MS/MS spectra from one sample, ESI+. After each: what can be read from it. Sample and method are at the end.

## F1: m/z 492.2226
57.034 3
59.050 28 C3H7O+
81.070 2
89.060 17 C4H9O2+
95.086 2
105.034 36 C7H5O+
107.086 2
117.091 14 C6H13O2+
149.023 44 C8H5O3+
149.060 91 C9H9O2+
150.063 3
163.075 100 C10H11O2+
164.079 5
193.086 20 C11H13O3+
207.066 2
237.076 2
295.116 4
447.346 2
Annotation: C25H34NO9+; most likely C25H30O9 as [M+NH4]+. No structure assigned. Likely class: Benzene and substituted derivatives. Confidence 0.99. tR 228 s.

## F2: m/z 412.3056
67.055 24 C5H7+
69.070 24 C5H9+
71.049 28 C4H7O+
81.070 41 C6H9+
85.028 26 C4H5O2+
91.054 30 C7H7+
93.070 34 C7H9+
95.086 41 C7H11+
107.086 30 C8H11+
109.101 31 C8H13+
119.086 25 C9H11+
121.101 53 C9H13+
131.086 34 C10H11+
135.117 29 C10H15+
145.101 28 C11H13+
180.990 43
191.179 28 C14H23+
412.306 100 C23H42NO5+ precursor
Annotation: Level 3: CAR 16:2;O | C23H41NO5 | [M+H]+. Only the carbons, unsaturation and extra oxygens of the chain are known. tR 228 s.

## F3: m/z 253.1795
67.055 21 C5H7+ (C10H18O3 lost)
69.070 20 C5H9+ (C10H16O3 lost)
79.054 22 C6H7+ (C9H18O3 lost)
81.070 84 C6H9+ (C9H16O3 lost)
83.086 18 C6H11+ (C9H14O3 lost)
87.044 54 C4H7O2+ (C11H18O lost)
93.070 38 C7H9+ (C8H16O3 lost)
95.086 38 C7H11+ (C8H14O3 lost)
105.070 17 C8H9+ (C7H16O3 lost)
107.086 47 C8H11+ (C7H14O3 lost)
109.065 100 C7H9O+ (C8H16O2 lost)
109.101 18 C8H13+ (C7H12O3 lost)
119.086 36 C9H11+ (C6H14O3 lost)
121.101 27 C9H13+ (C6H12O3 lost)
123.081 17 C8H11O+ (C7H14O2 lost)
133.101 31 C10H13+ (C5H12O3 lost)
179.143 20 C12H19O+ (C3H6O2 lost)
235.169 83 C15H23O2+ (H2O lost)
Annotation: Ion formula C15H25O3+; adduct and structure open. Confidence 1.00. tR 228 s.

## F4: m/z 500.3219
107.086 14 C8H11+
109.101 13 C8H13+
111.081 14 C7H11O+
125.096 27 C8H13O+
133.101 18 C10H13+
145.101 16 C11H13+
149.096 25 C10H13O+
151.112 26 C10H15O+
153.091 24 C9H13O2+
165.091 16 C10H13O2+
167.107 50 C10H15O2+
177.091 13 C11H13O2+
183.102 44 C10H15O3+
195.102 100 C11H15O3+
213.112 17 C11H17O4+
259.169 17 C17H23O2+
277.179 42 C17H25O3+
295.190 62 C17H27O4+
Annotation: C26H46NO8+; most likely C26H42O8 as [M+NH4]+. No structure assigned. Confidence 0.95. tR 228 s.

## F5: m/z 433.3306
69.070 20 C5H9+
81.070 21 C6H9+
89.060 44
95.086 22 C7H11+
97.065 26 C6H9O+
107.086 14 C8H11+
109.101 16 C8H13+
119.086 23 C9H11+
133.086 25
145.101 27 C11H13+
159.117 15 C12H15+
171.116 13 C13H15+
241.159 15
267.174 16
268.182 12
379.300 29 C27H39O+ (3 H2O lost)
397.310 100 C27H41O2+ (2 H2O lost)
398.312 13
Annotation: Ion formula C27H45O4+; adduct and structure open. Likely class: Steroids and steroid derivatives. Confidence 1.00. tR 229 s.
Ranked candidates for C27H44O4 [M+H]+: 7alpha,12alpha,26-trihydroxycholest-4-en-3-one, CC(CO)CCCC(C)C1CCC2C3C(O)CC4=CC(=O)CCC4(C)C3CC(O)C12C: 0.11; not listed: 0.89

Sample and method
Source given for the study: environmental samples
Mass spectrometer: Q Exactive
Preparation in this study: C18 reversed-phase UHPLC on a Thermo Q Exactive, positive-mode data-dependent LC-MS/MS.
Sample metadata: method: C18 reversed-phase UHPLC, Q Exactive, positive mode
Study: EMP 500 Metabolomics
MassIVE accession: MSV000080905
